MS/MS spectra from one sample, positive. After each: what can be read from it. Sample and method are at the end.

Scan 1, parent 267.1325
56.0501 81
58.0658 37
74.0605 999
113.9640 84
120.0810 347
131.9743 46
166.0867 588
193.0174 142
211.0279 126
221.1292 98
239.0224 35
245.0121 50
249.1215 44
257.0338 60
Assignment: Formula C13H18N2O4, ion [M+H]+. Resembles H-Thr-Phe-OH (CC(O)C(N)C(=O)NC(Cc1ccccc1)C(=O)O) but not peak for peak; possibly an isomer. Compound class: Organic acids and derivatives / Carboxylic acids and derivatives. RT 71 s.
Fragment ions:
- 56.0501 = C3H6N+
- 58.0658 = C3H8N+
- 74.0605 = C3H8NO+
- 120.0810 = C8H10N+
- 166.0867 = C9H12NO2+
- 221.1292 = C12H17N2O2+ loss of CH2O2

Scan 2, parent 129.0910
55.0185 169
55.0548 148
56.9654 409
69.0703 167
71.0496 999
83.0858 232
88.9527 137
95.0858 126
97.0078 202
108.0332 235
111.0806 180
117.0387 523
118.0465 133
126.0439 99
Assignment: Ion C7H13O2+, likely [M+H]+ of C7H12O2; structure open. Estimated probability 0.93. RT 72 s.
Fragment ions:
- 55.0185 = C3H3O+ loss of C4H10O
- 55.0548 = C4H7+ loss of C3H6O2
- 69.0703 = C5H9+ loss of C2H4O2
- 71.0496 = C4H7O+ loss of C3H6O
- 83.0858 = C6H11+ loss of CH2O2
- 111.0806 = C7H11O+ loss of H2O

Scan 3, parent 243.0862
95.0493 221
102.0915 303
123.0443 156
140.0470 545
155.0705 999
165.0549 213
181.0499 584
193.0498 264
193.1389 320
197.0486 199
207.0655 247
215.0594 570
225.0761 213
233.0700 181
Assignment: Ion C11H15O6+, likely [M+H]+ of C11H14O6; structure open. Estimated probability 0.99. RT 73 s.
Fragment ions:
- 95.0493 = C6H7O+
- 123.0443 = C7H7O2+
- 140.0470 = C7H8O3+•
- 155.0705 = C8H11O3+ loss of C3H4O3
- 165.0549 = C9H9O3+ loss of C2H6O3
- 181.0499 = C9H9O4+ loss of C2H6O2
- 193.0498 = C10H9O4+ loss of CH6O2
- 207.0655 = C11H11O4+ loss of 2 H2O
- 225.0761 = C11H13O5+ loss of H2O
Possible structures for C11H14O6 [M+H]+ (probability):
- 2,3-dihydroxy-1-(4-hydroxy-3,5-dimethoxyphenyl)propan-1-one, COc1cc(C(=O)C(O)CO)cc(OC)c1O 44%
- 3,3-dihydroxy-1-(4-hydroxy-3,5-dimethoxyphenyl)propan-1-one, COc1cc(C(=O)CC(O)O)cc(OC)c1O 3%
- methyl 2-hydroxy-2-(4-hydroxy-3,5-dimethoxyphenyl)acetate, COC(=O)C(O)c1cc(OC)c(O)c(OC)c1 3%
- other 50%

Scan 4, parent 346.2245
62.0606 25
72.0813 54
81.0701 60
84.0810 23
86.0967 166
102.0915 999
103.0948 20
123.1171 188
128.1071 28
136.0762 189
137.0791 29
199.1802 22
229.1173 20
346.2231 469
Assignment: Ion C17H32NO6+, likely [M+H]+ of C17H31NO6; structure open. Estimated probability 0.96. RT 73 s.
Fragment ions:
- 72.0813 = C4H10N+
- 81.0701 = C6H9+
- 86.0967 = C5H12N+
- 102.0915 = C5H12NO+
- 123.1171 = C9H15+
- 136.0762 = C8H10NO+
- 346.2231 = C17H32NO6+ precursor
Possible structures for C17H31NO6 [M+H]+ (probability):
- CC1(C)CC(OC(=O)CCC(=O)OCCO)CC(C)(C)N1CCO (in silico) 16%
- CC1(C)CC(OCCOC(=O)CCC(=O)O)CC(C)(C)N1CCO (in silico) 5%
- other 79%

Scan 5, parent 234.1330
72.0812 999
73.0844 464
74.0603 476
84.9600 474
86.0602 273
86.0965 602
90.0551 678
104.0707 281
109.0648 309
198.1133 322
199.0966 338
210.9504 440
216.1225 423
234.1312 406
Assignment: Ion C10H20NO5+, likely [M+H]+ of C10H19NO5; structure open. Estimated probability 1.00. RT 74 s.
Fragment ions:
- 72.0812 = C4H10N+
- 74.0603 = C3H8NO+
- 86.0602 = C4H8NO+
- 86.0965 = C5H12N+
- 90.0551 = C3H8NO2+
- 104.0707 = C4H10NO2+
- 109.0648 = C7H9O+
- 198.1133 = C10H16NO3+ loss of 2 H2O
- 199.0966 = C10H15O4+ loss of H2O + NH3
- 216.1225 = C10H18NO4+ loss of H2O
- 234.1312 = C10H20NO5+ precursor
Possible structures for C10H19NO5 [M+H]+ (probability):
- Hopantenic acid, CC(C)(CO)C(O)C(=O)NCCCC(=O)O 48%
- CC(O)C(C)(C)C(O)C(=O)NCCC(=O)O 5%
- CC(O)C(NC(=O)CCCCCO)C(=O)O (in silico) 4%
- other 43%

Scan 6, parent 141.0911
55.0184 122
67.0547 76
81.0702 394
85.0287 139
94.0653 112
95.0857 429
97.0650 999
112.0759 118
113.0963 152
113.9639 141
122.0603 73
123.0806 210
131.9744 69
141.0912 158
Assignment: The ion is C8H13O2+. Estimated probability 1.00. RT 76 s.
Fragment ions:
- 55.0184 = C3H3O+ loss of C5H10O
- 67.0547 = C5H7+ loss of C3H6O2
- 81.0702 = C6H9+ loss of C2H4O2
- 85.0287 = C4H5O2+ loss of C4H8
- 95.0857 = C7H11+ loss of CH2O2
- 97.0650 = C6H9O+ loss of C2H4O
- 113.0963 = C7H13O+ loss of CO
- 141.0912 = C8H13O2+ precursor

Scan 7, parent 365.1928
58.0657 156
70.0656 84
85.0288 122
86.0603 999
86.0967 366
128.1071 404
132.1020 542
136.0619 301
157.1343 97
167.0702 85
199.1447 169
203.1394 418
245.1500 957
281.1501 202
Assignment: Ion C15H29N2O8+, likely [M+H]+ of C15H28N2O8; structure open. Class: Carboxylic acids and derivatives. Estimated probability 0.95. RT 79 s.
Fragment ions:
- 58.0657 = C3H8N+
- 70.0656 = C4H8N+
- 85.0288 = C4H5O2+
- 86.0603 = C4H8NO+
- 86.0967 = C5H12N+
- 128.1071 = C7H14NO+
- 132.1020 = C6H14NO2+
- 157.1343 = C8H17N2O+
- 167.0702 = C9H11O3+
- 199.1447 = C10H19N2O2+
- 203.1394 = C9H19N2O3+
- 245.1500 = C11H21N2O4+
- 281.1501 = C14H21N2O4+ loss of CH8O4

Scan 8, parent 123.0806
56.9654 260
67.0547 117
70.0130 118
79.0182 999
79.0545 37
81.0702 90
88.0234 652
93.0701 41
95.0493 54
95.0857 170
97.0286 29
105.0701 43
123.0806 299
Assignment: Ion C8H11O+, likely [M+H]+ of C8H10O; structure open. Estimated probability 0.98. RT 82 s.
Fragment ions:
- 67.0547 = C5H7+ loss of C3H4O
- 79.0182 = C5H3O+ loss of C3H8
- 81.0702 = C6H9+ loss of C2H2O
- 93.0701 = C7H9+ loss of CH2O
- 95.0493 = C6H7O+ loss of C2H4
- 95.0857 = C7H11+ loss of CO
- 105.0701 = C8H9+ loss of H2O

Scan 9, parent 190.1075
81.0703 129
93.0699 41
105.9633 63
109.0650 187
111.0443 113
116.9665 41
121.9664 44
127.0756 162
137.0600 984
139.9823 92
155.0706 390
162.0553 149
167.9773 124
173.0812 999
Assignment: Ion C8H16NO4+, likely [M+NH4]+ of C8H12O4; structure open. Estimated probability 0.95. RT 83 s.
Fragment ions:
- 81.0703 = C6H9+
- 93.0699 = C7H9+ loss of CH7NO4
- 109.0650 = C7H9O+ loss of CH7NO3
- 111.0443 = C6H7O2+ loss of C2H9NO2
- 127.0756 = C7H11O2+ loss of CH5NO2
- 137.0600 = C8H9O2+ loss of 2 H2O + NH3
- 155.0706 = C8H11O3+ loss of H2O + NH3
- 173.0812 = C8H13O4+ loss of NH3

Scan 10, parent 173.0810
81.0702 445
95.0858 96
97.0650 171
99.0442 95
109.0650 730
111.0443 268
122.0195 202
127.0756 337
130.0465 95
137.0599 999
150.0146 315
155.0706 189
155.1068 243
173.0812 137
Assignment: The ion is C8H13O4+. Estimated probability 1.00. RT 83 s.
Fragment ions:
- 81.0702 = C6H9+ loss of C2H4O4
- 95.0858 = C7H11+ loss of CH2O4
- 97.0650 = C6H9O+ loss of C2H4O3
- 99.0442 = C5H7O2+ loss of C3H6O2
- 109.0650 = C7H9O+ loss of CH2O2 + H2O
- 111.0443 = C6H7O2+ loss of C2H6O2
- 127.0756 = C7H11O2+ loss of CH2O2
- 137.0599 = C8H9O2+ loss of 2 H2O
- 155.0706 = C8H11O3+ loss of H2O
- 173.0812 = C8H13O4+ precursor

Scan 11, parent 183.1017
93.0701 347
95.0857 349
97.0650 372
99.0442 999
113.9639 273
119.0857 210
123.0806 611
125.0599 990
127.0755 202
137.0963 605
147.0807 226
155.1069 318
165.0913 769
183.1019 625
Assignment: The ion is C10H15O3+. Estimated probability 1.00. RT 85 s.
Fragment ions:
- 93.0701 = C7H9+ loss of C3H6O3
- 95.0857 = C7H11+ loss of C3H4O3
- 97.0650 = C6H9O+ loss of C4H6O2
- 99.0442 = C5H7O2+ loss of C5H8O
- 119.0857 = C9H11+ loss of CH2O2 + H2O
- 125.0599 = C7H9O2+ loss of C3H6O
- 127.0755 = C7H11O2+ loss of C3H4O
- 137.0963 = C9H13O+ loss of CH2O2
- 147.0807 = C10H11O+ loss of 2 H2O
- 155.1069 = C9H15O2+ loss of CO
- 165.0913 = C10H13O2+ loss of H2O
- 183.1019 = C10H15O3+ precursor

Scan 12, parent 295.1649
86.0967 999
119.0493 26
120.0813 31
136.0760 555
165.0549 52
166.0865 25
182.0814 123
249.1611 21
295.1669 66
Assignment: Ile-Tyr, C15H22N2O4, [M+H]+, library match (level 2). SMILES CCC(C)C(N)C(=O)NC(Cc1ccc(O)cc1)C(=O)O No standard was run, so an isomer is possible. (Organic acids and derivatives > Carboxylic acids and derivatives). RT 85 s.
Fragment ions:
- 86.0967 = C5H12N+
- 119.0493 = C8H7O+
- 120.0813 = C8H10N+
- 136.0760 = C8H10NO+
- 165.0549 = C9H9O3+
- 182.0814 = C9H12NO3+
- 295.1669 = C15H23N2O4+ precursor

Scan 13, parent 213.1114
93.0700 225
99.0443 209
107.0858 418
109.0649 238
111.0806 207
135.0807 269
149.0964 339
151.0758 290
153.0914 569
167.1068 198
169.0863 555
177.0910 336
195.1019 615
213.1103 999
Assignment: No confident match or formula. RT 86 s.

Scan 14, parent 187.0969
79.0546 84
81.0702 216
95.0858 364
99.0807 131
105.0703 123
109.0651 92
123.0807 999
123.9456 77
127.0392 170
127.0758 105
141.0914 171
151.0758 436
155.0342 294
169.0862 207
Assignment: The ion is C9H15O4+. Estimated probability 1.00. RT 86 s.
Fragment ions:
- 79.0546 = C6H7+
- 81.0702 = C6H9+
- 95.0858 = C7H11+ loss of C2H4O4
- 99.0807 = C6H11O+ loss of C3H4O3
- 105.0703 = C8H9+ loss of CH6O4
- 109.0651 = C7H9O+ loss of C2H6O3
- 127.0392 = C6H7O3+ loss of C3H8O
- 127.0758 = C7H11O2+ loss of C2H4O2
- 141.0914 = C8H13O2+ loss of CH2O2
- 151.0758 = C9H11O2+ loss of 2 H2O
- 169.0862 = C9H13O3+ loss of H2O

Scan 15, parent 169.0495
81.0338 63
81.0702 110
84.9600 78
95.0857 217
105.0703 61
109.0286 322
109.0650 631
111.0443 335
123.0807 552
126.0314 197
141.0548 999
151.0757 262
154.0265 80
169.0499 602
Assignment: Ion C8H9O4+, likely [M+H]+ of C8H8O4; structure open. Estimated probability 0.96. RT 88 s.
Fragment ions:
- 81.0338 = C5H5O+ loss of C3H4O3
- 81.0702 = C6H9+ loss of C2O4
- 109.0286 = C6H5O2+ loss of C2H4O2
- 111.0443 = C6H7O2+ loss of C2H2O2
- 126.0314 = C6H6O3+•
- 141.0548 = C7H9O3+ loss of CO
- 169.0499 = C8H9O4+ precursor
Possible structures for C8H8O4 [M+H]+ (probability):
- 2,6-Dimethoxyquinone, COC1=CC(=O)C=C(OC)C1=O 18%
- 2,5-Dimethoxy-1,4-benzoquinone, COC1=CC(=O)C(OC)=CC1=O 14%
- 4,5-dimethoxycyclohexa-3,5-diene-1,2-dione, COC1=CC(=O)C(=O)C=C1OC 5%
- 3,5-dimethoxycyclohexa-3,5-diene-1,2-dione, COC1=CC(=O)C(=O)C(OC)=C1 4%
- other 59%

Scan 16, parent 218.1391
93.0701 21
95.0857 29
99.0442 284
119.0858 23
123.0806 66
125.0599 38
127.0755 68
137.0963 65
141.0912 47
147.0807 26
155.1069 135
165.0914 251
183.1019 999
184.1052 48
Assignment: Ion C10H20NO4+, likely [M+NH4]+ of C10H16O4; structure open. Estimated probability 0.99. RT 90 s.
Fragment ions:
- 99.0442 = C5H7O2+
- 127.0755 = C7H11O2+ loss of C3H9NO2
- 137.0963 = C9H13O+ loss of CH7NO3
- 141.0912 = C8H13O2+ loss of C2H7NO2
- 155.1069 = C9H15O2+ loss of CH5NO2
- 165.0914 = C10H13O2+ loss of 2 H2O + NH3
- 183.1019 = C10H15O3+ loss of H2O + NH3
Possible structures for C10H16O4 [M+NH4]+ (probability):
- 6,9-dioxo-decanoic acid, CC(=O)CCC(=O)CCCCC(=O)O 18%
- other 82%

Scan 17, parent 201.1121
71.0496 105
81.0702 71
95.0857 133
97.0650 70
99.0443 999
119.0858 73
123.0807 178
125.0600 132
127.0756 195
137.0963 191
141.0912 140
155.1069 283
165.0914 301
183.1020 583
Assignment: Ion C10H17O4+, likely [M+H]+ of C10H16O4; structure open. Estimated probability 0.92. RT 91 s.
Fragment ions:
- 71.0496 = C4H7O+
- 81.0702 = C6H9+
- 95.0857 = C7H11+
- 97.0650 = C6H9O+
- 99.0443 = C5H7O2+
- 119.0858 = C9H11+ loss of CH6O4
- 125.0600 = C7H9O2+ loss of C3H8O2
- 127.0756 = C7H11O2+ loss of C3H6O2
- 137.0963 = C9H13O+ loss of CH2O2 + H2O
- 141.0912 = C8H13O2+ loss of C2H4O2
- 155.1069 = C9H15O2+ loss of CH2O2
- 165.0914 = C10H13O2+ loss of 2 H2O
- 183.1020 = C10H15O3+ loss of H2O
Possible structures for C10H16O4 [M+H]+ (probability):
- 6,9-dioxo-decanoic acid, CC(=O)CCC(=O)CCCCC(=O)O 31%
- other 69%

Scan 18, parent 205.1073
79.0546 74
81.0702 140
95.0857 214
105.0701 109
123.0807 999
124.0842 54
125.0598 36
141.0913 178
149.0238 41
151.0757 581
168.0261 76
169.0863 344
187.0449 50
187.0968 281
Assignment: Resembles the [M+H]+ spectrum of Hydroxysebacic acid (O=C(O)CCCCCCC(O)CC(=O)O, m/z 219.1227); the precursor differs by -CH2. Formula C9H16O5, [M+H]+. The link is tentative. RT 93 s.
Fragment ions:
- 79.0546 = C6H7+
- 81.0702 = C6H9+
- 95.0857 = C7H11+
- 105.0701 = C8H9+
- 141.0913 = C8H13O2+ loss of CH2O2 + H2O
- 151.0757 = C9H11O2+ loss of 3 H2O
- 169.0863 = C9H13O3+ loss of 2 H2O
- 187.0968 = C9H15O4+ loss of H2O

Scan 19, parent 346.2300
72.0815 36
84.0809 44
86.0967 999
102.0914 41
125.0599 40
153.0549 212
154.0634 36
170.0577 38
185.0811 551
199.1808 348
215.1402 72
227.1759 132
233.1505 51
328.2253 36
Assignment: Not annotated. RT 94 s.

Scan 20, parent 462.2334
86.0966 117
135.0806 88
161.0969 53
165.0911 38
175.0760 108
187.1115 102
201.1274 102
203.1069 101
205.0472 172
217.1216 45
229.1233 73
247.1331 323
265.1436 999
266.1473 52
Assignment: Ion C21H36NO10+, likely [M+NH4]+ of C21H32O10; structure open. Class: Prenol lipids. Estimated probability 0.95. RT 95 s.
Fragment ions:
- 135.0806 = C9H11O+
- 161.0969 = C11H13O+
- 175.0760 = C11H11O2+
- 187.1115 = C13H15O+
- 201.1274 = C14H17O+
- 203.1069 = C13H15O2+
- 217.1216 = C14H17O2+
- 229.1233 = C15H17O2+
- 247.1331 = C15H19O3+
- 265.1436 = C15H21O4+
Possible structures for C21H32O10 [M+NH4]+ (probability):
- dihydrophaseic acid 4-O-glucoside, CC(C=CC1(O)C2(C)COC1(C)CC(OC1OC(CO)C(O)C(O)C1O)C2)=CC(=O)O 27%
- CC1C2(OC3OC(CO)C(O)C(O)C3O)CC34CC(=O)OC3(CC(O)C4C)C1(C)CO2 5%
- other 68%

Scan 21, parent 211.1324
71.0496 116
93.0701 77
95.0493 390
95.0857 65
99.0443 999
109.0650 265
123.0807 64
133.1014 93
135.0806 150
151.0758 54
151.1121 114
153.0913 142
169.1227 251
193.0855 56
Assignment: The ion is C12H19O3+. Estimated probability 1.00. RT 99 s.
Fragment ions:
- 71.0496 = C4H7O+
- 93.0701 = C7H9+
- 95.0493 = C6H7O+
- 95.0857 = C7H11+
- 99.0443 = C5H7O2+
- 109.0650 = C7H9O+
- 135.0806 = C9H11O+ loss of C3H8O2
- 151.0758 = C9H11O2+ loss of C3H8O
- 151.1121 = C10H15O+ loss of C2H4O2
- 153.0913 = C9H13O2+ loss of C3H6O
- 169.1227 = C10H17O2+ loss of C2H2O

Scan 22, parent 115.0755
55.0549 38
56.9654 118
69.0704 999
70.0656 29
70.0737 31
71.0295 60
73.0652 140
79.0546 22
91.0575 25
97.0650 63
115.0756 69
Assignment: Ion C6H11O2+, likely [M+H]+ of C6H10O2; structure open. Class: Lactones. Estimated probability 0.96. RT 100 s.
Fragment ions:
- 69.0704 = C5H9+ loss of CH2O2
- 73.0652 = C4H9O+ loss of C2H2O
- 97.0650 = C6H9O+ loss of H2O
- 115.0756 = C6H11O2+ precursor
Possible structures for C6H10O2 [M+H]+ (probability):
- Caprolactone, O=C1CCCCCO1 27%
- 5-Hexanolide, CC1CCCC(=O)O1 5%
- Gamma-Caprolactone, CCC1CCC(=O)O1 4%
- other 64%

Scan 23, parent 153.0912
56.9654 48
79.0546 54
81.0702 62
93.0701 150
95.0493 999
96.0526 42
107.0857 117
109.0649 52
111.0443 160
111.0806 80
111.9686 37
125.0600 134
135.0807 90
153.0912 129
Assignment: The ion is C9H13O2+. Estimated probability 1.00. RT 100 s.
Fragment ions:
- 79.0546 = C6H7+ loss of C3H6O2
- 81.0702 = C6H9+ loss of C3H4O2
- 93.0701 = C7H9+ loss of C2H4O2
- 95.0493 = C6H7O+ loss of C3H6O
- 107.0857 = C8H11+ loss of CH2O2
- 109.0649 = C7H9O+ loss of C2H4O
- 111.0443 = C6H7O2+ loss of C3H6
- 111.0806 = C7H11O+ loss of C2H2O
- 125.0600 = C7H9O2+ loss of C2H4
- 135.0807 = C9H11O+ loss of H2O
- 153.0912 = C9H13O2+ precursor

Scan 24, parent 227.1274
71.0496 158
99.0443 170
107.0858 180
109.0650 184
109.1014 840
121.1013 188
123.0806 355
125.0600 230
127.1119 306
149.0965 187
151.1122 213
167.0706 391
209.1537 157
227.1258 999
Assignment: Not annotated. RT 100 s.

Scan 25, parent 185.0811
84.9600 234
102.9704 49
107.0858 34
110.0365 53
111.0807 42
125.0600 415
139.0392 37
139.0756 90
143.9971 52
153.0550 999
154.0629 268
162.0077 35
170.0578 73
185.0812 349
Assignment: Tentative: 3,4,5-Trimethoxyphenol (C9H12O4, [M+H]+), COc1cc(O)cc(OC)c1OC, or a close isomer. Class: Benzenoids / Phenols. RT 101 s.
Fragment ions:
- 125.0600 = C7H9O2+ loss of C2H4O2
- 139.0392 = C7H7O3+ loss of C2H6O
- 153.0550 = C8H9O3+ loss of CH4O
- 154.0629 = C8H10O3+•
- 185.0812 = C9H13O4+ precursor

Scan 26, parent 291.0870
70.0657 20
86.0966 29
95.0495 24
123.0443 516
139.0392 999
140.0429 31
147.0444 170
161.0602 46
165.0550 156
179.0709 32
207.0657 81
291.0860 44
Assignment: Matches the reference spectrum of epicatechin. Formula C15H14O6, ion [M+H]+, structure Oc1cc(O)c2c(c1)OC(c1ccc(O)c(O)c1)C(O)C2. Ambiguous: 3`,4,4`,5,7-Pentahydroxyflavan (Oc1cc(O)c2c(c1)OC(c1ccc(O)c(O)c1)CC2O) fits too. Compound class: Flavonoids. RT 103 s.
Fragment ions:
- 95.0495 = C6H7O+
- 123.0443 = C7H7O2+
- 139.0392 = C7H7O3+
- 147.0444 = C9H7O2+
- 161.0602 = C10H9O2+
- 165.0550 = C9H9O3+
- 179.0709 = C10H11O3+
- 207.0657 = C11H11O4+ loss of C4H4O2
- 291.0860 = C15H15O6+ precursor

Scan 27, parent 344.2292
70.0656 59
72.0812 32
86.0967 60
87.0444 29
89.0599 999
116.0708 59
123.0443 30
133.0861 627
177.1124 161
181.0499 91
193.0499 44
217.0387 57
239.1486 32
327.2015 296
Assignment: [M+NH4]+ of C14H30O8: heptaethylene glycol, OCCOCCOCCOCCOCCOCCOCCO. Class: Organooxygen compounds. Estimated probability 0.94. RT 104 s.
Fragment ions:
- 89.0599 = C4H9O2+
- 177.1124 = C8H17O4+
- 327.2015 = C14H31O8+ loss of NH3
Possible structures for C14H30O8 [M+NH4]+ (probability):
- heptaethylene glycol, OCCOCCOCCOCCOCCOCCOCCO 94%
- other 6%

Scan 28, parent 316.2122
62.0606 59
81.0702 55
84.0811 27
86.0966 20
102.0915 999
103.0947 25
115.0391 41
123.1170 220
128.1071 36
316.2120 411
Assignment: Ion C16H30NO5+, likely [M+H]+ of C16H29NO5; structure open. Class: Fatty Acyls. Estimated probability 0.91. RT 106 s.
Fragment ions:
- 62.0606 = C2H8NO+
- 81.0702 = C6H9+
- 102.0915 = C5H12NO+
- 115.0391 = C5H7O3+
- 123.1170 = C9H15+
- 316.2120 = C16H30NO5+ precursor
Possible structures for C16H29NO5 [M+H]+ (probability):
- COC(=O)CCC(=O)OCCN1C(C)(C)CC(O)CC1(C)C 11%
- CC1(C)CC(OC(=O)CCCC(=O)O)CC(C)(C)N1CCO (in silico) 3%
- COC(=O)CCC(=O)OC1CC(C)(C)N(CCO)C(C)(C)C1 (in silico) 3%
- other 83%

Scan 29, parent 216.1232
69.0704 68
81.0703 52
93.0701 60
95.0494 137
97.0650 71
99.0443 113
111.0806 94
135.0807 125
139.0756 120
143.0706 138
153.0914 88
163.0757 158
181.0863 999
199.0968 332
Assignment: The ion is C10H18NO4+. Estimated probability 1.00. RT 107 s.
Fragment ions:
- 69.0704 = C5H9+
- 81.0703 = C6H9+
- 93.0701 = C7H9+
- 95.0494 = C6H7O+
- 97.0650 = C6H9O+
- 99.0443 = C5H7O2+
- 111.0806 = C7H11O+
- 135.0807 = C9H11O+ loss of CH7NO3
- 139.0756 = C8H11O2+ loss of C2H7NO2
- 143.0706 = C7H11O3+ loss of C3H7NO
- 153.0914 = C9H13O2+ loss of CH5NO2
- 163.0757 = C10H11O2+ loss of 2 H2O + NH3
- 181.0863 = C10H13O3+ loss of H2O + NH3
- 199.0968 = C10H15O4+ loss of NH3

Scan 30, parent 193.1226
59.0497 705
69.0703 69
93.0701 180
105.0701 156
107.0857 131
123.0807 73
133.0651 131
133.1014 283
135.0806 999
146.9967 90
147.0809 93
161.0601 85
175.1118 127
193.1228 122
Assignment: The ion is C12H17O2+. Estimated probability 1.00. RT 107 s.
Fragment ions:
- 59.0497 = C3H7O+
- 69.0703 = C5H9+
- 93.0701 = C7H9+
- 105.0701 = C8H9+ loss of C4H8O2
- 107.0857 = C8H11+ loss of C4H6O2
- 133.0651 = C9H9O+ loss of C3H8O
- 135.0806 = C9H11O+ loss of C3H6O
- 147.0809 = C10H11O+ loss of C2H6O
- 175.1118 = C12H15O+ loss of H2O
- 193.1228 = C12H17O2+ precursor

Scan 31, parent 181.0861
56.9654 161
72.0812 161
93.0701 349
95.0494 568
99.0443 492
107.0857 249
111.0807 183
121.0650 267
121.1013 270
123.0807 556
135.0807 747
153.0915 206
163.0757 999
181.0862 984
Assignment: The ion is C10H13O3+. Estimated probability 1.00. RT 108 s.
Fragment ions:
- 93.0701 = C7H9+ loss of C3H4O3
- 95.0494 = C6H7O+ loss of C4H6O2
- 99.0443 = C5H7O2+ loss of C5H6O
- 107.0857 = C8H11+ loss of C2H2O3
- 111.0807 = C7H11O+ loss of C3H2O2
- 121.0650 = C8H9O+ loss of C2H4O2
- 135.0807 = C9H11O+ loss of CH2O2
- 153.0915 = C9H13O2+ loss of CO
- 163.0757 = C10H11O2+ loss of H2O
- 181.0862 = C10H13O3+ precursor

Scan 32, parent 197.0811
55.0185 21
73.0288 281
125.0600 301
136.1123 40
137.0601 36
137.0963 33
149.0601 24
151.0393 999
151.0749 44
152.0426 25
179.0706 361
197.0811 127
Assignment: The ion is C10H13O4+. Class: Organooxygen compounds. Estimated probability 1.00. RT 108 s.
Fragment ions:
- 73.0288 = C3H5O2+
- 125.0600 = C7H9O2+ loss of C3H4O2
- 151.0393 = C8H7O3+ loss of C2H6O
- 151.0749 = C9H11O2+ loss of CH2O2
- 179.0706 = C10H11O3+ loss of H2O
- 197.0811 = C10H13O4+ precursor

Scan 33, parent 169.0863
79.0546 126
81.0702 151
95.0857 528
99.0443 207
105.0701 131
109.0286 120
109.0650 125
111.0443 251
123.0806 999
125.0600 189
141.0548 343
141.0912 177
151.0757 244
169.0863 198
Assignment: The ion is C9H13O3+. Estimated probability 1.00. RT 109 s.
Fragment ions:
- 79.0546 = C6H7+ loss of C3H6O3
- 81.0702 = C6H9+ loss of C3H4O3
- 95.0857 = C7H11+ loss of C2H2O3
- 99.0443 = C5H7O2+ loss of C4H6O
- 105.0701 = C8H9+ loss of CH2O2 + H2O
- 109.0286 = C6H5O2+ loss of C3H8O
- 109.0650 = C7H9O+ loss of C2H4O2
- 111.0443 = C6H7O2+ loss of C3H6O
- 125.0600 = C7H9O2+ loss of C2H4O
- 141.0548 = C7H9O3+ loss of C2H4
- 141.0912 = C8H13O2+ loss of CO
- 151.0757 = C9H11O2+ loss of H2O
- 169.0863 = C9H13O3+ precursor

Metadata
Organism: Homo sapiens
MS platform: Q Exactive
Clinical group: healthy
Extract: ethanol-water (9:1)
Material: vagina
Method: C18 positive ESI, Q Exactive
Study: Amerindians UrbanizationGradient
Keywords: feces, urine, skin, urban
Repository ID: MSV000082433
